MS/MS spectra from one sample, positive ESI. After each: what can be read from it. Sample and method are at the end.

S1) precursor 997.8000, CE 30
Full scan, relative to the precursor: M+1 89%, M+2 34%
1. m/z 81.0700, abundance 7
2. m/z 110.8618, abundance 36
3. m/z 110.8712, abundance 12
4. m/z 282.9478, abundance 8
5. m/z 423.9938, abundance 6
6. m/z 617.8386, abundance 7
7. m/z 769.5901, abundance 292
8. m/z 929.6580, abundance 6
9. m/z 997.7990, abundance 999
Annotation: Unassigned. RT = 650 s

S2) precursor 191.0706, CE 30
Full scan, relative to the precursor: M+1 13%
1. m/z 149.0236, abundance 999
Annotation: The ion is C11H11O3+. Estimated probability 0.95. RT = 650 s.
Fragment ions: 149.0236 C8H5O3+ (loss of C3H6)
Ranked candidates for C11H12O4 [M+H-H2O]+: 2-propoxycarbonylbenzoic acid, CCCOC(=O)c1ccccc1C(=O)O, p=0.30 | not listed, p=0.70

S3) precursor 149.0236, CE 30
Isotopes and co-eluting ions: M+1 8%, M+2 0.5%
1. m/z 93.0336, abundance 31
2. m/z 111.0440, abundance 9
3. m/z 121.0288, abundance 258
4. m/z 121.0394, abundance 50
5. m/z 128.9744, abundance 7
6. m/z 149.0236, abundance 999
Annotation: The ion is C8H5O3+. Estimated probability 1.00. RT = 650 s.
Fragment ions: 149.0236 C8H5O3+ precursor | 121.0288 C7H5O2+ (loss of CO) | 93.0336 C6H5O+ (loss of C2O2)

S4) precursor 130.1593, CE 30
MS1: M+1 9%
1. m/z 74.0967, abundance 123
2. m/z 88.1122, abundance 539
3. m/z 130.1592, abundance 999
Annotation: The ion is C8H20N+. Estimated probability 1.00. RT = 650 s.
Fragment ions: 130.1592 C8H20N+ precursor | 88.1122 C5H14N+ (loss of C3H6) | 74.0967 C4H12N+ (loss of C4H8)

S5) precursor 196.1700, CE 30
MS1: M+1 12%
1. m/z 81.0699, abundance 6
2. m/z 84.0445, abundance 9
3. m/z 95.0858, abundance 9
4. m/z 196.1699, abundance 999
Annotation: The ion is C12H22NO+. Estimated probability 1.00. RT = 650 s.
Fragment ions: 196.1699 C12H22NO+ precursor | 95.0858 C7H11+ (loss of C5H11NO) | 84.0445 C4H6NO+ (loss of C8H16) | 81.0699 C6H9+ (loss of C6H13NO)

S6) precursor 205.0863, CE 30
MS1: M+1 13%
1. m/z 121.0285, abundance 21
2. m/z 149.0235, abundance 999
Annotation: The ion is C12H13O3+. Estimated probability 1.00. RT = 650 s.
Fragment ions: 149.0235 C8H5O3+ (loss of C4H8)

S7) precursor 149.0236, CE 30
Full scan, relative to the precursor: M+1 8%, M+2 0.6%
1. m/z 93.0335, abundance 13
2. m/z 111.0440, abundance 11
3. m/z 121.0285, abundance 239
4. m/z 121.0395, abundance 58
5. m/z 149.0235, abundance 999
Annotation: The ion is C8H5O3+. Estimated probability 1.00. RT = 653 s.
Fragment ions: 149.0235 C8H5O3+ precursor | 121.0285 C7H5O2+ (loss of CO) | 93.0335 C6H5O+ (loss of C2O2)

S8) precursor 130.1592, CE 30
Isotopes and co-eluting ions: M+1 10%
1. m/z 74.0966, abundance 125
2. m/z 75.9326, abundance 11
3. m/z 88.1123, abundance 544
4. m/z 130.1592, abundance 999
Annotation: The ion is C8H20N+. Estimated probability 1.00. RT = 653 s.
Fragment ions: 130.1592 C8H20N+ precursor | 88.1123 C5H14N+ (loss of C3H6) | 74.0966 C4H12N+ (loss of C4H8)

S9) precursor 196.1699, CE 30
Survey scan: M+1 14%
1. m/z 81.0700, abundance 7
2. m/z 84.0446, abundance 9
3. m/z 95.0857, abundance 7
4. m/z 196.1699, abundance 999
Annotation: The ion is C12H22NO+. Estimated probability 1.00. RT = 653 s.
Fragment ions: 196.1699 C12H22NO+ precursor | 95.0857 C7H11+ (loss of C5H11NO) | 84.0446 C4H6NO+ (loss of C8H16) | 81.0700 C6H9+ (loss of C6H13NO)

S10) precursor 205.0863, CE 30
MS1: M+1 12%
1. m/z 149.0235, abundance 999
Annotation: The ion is C12H13O3+. Estimated probability 1.00. RT = 653 s.
Fragment ions: 149.0235 C8H5O3+ (loss of C4H8)

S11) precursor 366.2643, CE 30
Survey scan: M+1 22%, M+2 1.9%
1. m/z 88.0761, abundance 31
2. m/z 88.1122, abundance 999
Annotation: Best ion formula, uncertain: C21H36NO4+. Estimated probability 0.74. RT = 654 s.
Fragment ions: 88.1122 C5H14N+

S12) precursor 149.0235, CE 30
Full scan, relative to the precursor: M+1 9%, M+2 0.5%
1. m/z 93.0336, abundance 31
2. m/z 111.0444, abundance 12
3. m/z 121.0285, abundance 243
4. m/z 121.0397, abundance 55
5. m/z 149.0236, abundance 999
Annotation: The ion is C8H5O3+. Estimated probability 1.00. RT = 655 s.
Fragment ions: 149.0236 C8H5O3+ precursor | 121.0285 C7H5O2+ (loss of CO) | 93.0336 C6H5O+ (loss of C2O2)

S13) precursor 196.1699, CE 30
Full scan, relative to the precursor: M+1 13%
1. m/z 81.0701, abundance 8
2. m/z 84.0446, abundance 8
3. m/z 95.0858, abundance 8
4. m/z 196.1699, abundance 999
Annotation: The ion is C12H22NO+. Estimated probability 1.00. RT = 656 s.
Fragment ions: 196.1699 C12H22NO+ precursor | 95.0858 C7H11+ (loss of C5H11NO) | 84.0446 C4H6NO+ (loss of C8H16) | 81.0701 C6H9+ (loss of C6H13NO)

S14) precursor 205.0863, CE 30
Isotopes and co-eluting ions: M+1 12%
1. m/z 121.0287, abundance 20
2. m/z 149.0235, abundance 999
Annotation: The ion is C12H13O3+. Estimated probability 1.00. RT = 656 s.
Fragment ions: 149.0235 C8H5O3+ (loss of C4H8)

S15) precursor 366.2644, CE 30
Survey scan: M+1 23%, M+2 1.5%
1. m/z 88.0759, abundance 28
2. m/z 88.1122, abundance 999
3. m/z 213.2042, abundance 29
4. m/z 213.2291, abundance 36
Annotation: The ion is C21H36NO4+. Estimated probability 0.92. RT = 656 s.
Fragment ions: 88.1122 C5H14N+

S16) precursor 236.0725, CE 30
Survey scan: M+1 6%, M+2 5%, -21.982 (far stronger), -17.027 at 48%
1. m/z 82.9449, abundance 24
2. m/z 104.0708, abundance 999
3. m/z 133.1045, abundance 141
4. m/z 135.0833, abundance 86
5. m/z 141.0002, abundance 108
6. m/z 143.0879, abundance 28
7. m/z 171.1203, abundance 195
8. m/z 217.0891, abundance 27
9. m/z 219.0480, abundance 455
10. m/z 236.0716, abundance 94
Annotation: No confident match or formula. RT = 657 s

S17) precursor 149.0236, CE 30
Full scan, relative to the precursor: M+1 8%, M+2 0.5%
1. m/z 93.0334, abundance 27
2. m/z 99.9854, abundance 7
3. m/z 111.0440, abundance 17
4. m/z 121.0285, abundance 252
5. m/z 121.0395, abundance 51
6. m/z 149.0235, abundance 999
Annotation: The ion is C8H5O3+. Estimated probability 1.00. RT = 658 s.
Fragment ions: 149.0235 C8H5O3+ precursor | 121.0285 C7H5O2+ (loss of CO) | 93.0334 C6H5O+ (loss of C2O2)

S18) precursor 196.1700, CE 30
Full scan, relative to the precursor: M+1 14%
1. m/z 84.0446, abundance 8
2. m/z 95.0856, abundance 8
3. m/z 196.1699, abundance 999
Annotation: The ion is C12H22NO+. Estimated probability 0.99. RT = 658 s.
Fragment ions: 196.1699 C12H22NO+ precursor | 95.0856 C7H11+ (loss of C5H11NO) | 84.0446 C4H6NO+ (loss of C8H16)

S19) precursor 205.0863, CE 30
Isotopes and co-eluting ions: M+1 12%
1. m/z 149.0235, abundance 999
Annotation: The ion is C12H13O3+. Estimated probability 1.00. RT = 658 s.
Fragment ions: 149.0235 C8H5O3+ (loss of C4H8)

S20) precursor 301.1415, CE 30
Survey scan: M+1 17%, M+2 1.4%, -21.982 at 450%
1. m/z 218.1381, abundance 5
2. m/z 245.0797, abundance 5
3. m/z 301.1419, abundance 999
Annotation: The ion is C16H22NaO4+. Estimated probability 0.91. RT = 659 s.
Fragment ions: 301.1419 C16H22NaO4+ precursor | 245.0797 C12H14NaO4+ (loss of C4H8)
Ranked candidates for C16H22O4 [M+Na]+: Dibutyl phthalate, CCCCOC(=O)c1ccccc1C(=O)OCCCC, p=0.14 | not listed, p=0.86

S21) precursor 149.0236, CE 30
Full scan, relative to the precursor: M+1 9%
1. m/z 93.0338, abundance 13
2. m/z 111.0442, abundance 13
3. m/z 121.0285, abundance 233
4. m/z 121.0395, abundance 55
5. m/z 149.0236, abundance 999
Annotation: The ion is C8H5O3+. Estimated probability 1.00. RT = 660 s.
Fragment ions: 149.0236 C8H5O3+ precursor | 121.0285 C7H5O2+ (loss of CO) | 93.0338 C6H5O+ (loss of C2O2)

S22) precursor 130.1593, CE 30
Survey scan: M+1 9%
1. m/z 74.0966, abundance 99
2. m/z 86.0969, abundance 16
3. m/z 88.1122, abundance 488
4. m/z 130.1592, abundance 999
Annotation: The ion is C8H20N+. Estimated probability 1.00. RT = 660 s.
Fragment ions: 130.1592 C8H20N+ precursor | 88.1122 C5H14N+ (loss of C3H6) | 74.0966 C4H12N+ (loss of C4H8)

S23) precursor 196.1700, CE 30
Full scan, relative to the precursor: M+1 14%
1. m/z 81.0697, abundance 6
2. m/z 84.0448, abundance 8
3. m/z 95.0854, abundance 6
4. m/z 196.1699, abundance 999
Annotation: The ion is C12H22NO+. Estimated probability 1.00. RT = 660 s.
Fragment ions: 196.1699 C12H22NO+ precursor | 95.0854 C7H11+ (loss of C5H11NO) | 84.0448 C4H6NO+ (loss of C8H16) | 81.0697 C6H9+ (loss of C6H13NO)

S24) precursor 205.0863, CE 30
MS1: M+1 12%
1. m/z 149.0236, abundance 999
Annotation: The ion is C12H13O3+. Estimated probability 0.97. RT = 661 s.
Fragment ions: 149.0236 C8H5O3+ (loss of C4H8)

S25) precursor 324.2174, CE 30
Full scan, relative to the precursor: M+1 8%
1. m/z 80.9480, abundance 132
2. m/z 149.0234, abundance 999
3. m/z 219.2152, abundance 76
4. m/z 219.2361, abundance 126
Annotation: The ion is C18H30NO4+. Estimated probability 0.92. RT = 663 s.
Fragment ions: 149.0234 C8H5O3+ (loss of C10H25NO)

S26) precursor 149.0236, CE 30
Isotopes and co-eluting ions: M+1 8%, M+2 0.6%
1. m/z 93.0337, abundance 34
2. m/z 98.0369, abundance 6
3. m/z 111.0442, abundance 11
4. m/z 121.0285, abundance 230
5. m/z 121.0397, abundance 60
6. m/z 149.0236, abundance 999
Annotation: The ion is C8H5O3+. Estimated probability 1.00. RT = 663 s.
Fragment ions: 149.0236 C8H5O3+ precursor | 121.0285 C7H5O2+ (loss of CO) | 93.0337 C6H5O+ (loss of C2O2)

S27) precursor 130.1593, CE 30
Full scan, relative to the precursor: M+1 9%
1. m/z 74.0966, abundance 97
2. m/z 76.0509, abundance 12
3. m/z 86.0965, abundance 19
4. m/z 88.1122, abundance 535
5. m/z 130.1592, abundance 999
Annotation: The ion is C8H20N+. Estimated probability 1.00. RT = 663 s.
Fragment ions: 130.1592 C8H20N+ precursor | 88.1122 C5H14N+ (loss of C3H6) | 74.0966 C4H12N+ (loss of C4H8)

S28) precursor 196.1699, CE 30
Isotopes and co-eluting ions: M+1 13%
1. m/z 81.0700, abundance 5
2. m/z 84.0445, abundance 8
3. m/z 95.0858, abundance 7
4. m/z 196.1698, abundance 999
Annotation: The ion is C12H22NO+. Estimated probability 1.00. RT = 663 s.
Fragment ions: 196.1698 C12H22NO+ precursor | 95.0858 C7H11+ (loss of C5H11NO) | 84.0445 C4H6NO+ (loss of C8H16) | 81.0700 C6H9+ (loss of C6H13NO)

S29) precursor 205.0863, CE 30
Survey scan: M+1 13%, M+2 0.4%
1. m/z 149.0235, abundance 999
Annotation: The ion is C12H13O3+. Estimated probability 0.96. RT = 663 s.
Fragment ions: 149.0235 C8H5O3+ (loss of C4H8)

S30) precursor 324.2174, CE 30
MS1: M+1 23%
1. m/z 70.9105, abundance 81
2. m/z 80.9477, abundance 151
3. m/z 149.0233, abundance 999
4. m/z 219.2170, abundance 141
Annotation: The ion is C18H30NO4+. Estimated probability 0.92. RT = 665 s.
Fragment ions: 149.0233 C8H5O3+ (loss of C10H25NO)
Ranked candidates for C18H26O4 [M+NH4]+: Dipentyl phthalate, CCCCCOC(=O)c1ccccc1C(=O)OCCCCC, p=0.10 | not listed, p=0.90

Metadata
Sample origin: Arabidopsis thaliana
Acquired on: Thermo Q Exactive HF hybrid Orbitrap
This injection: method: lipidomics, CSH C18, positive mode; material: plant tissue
Dataset: Arabidopsis Nit1 knockout metabolomics
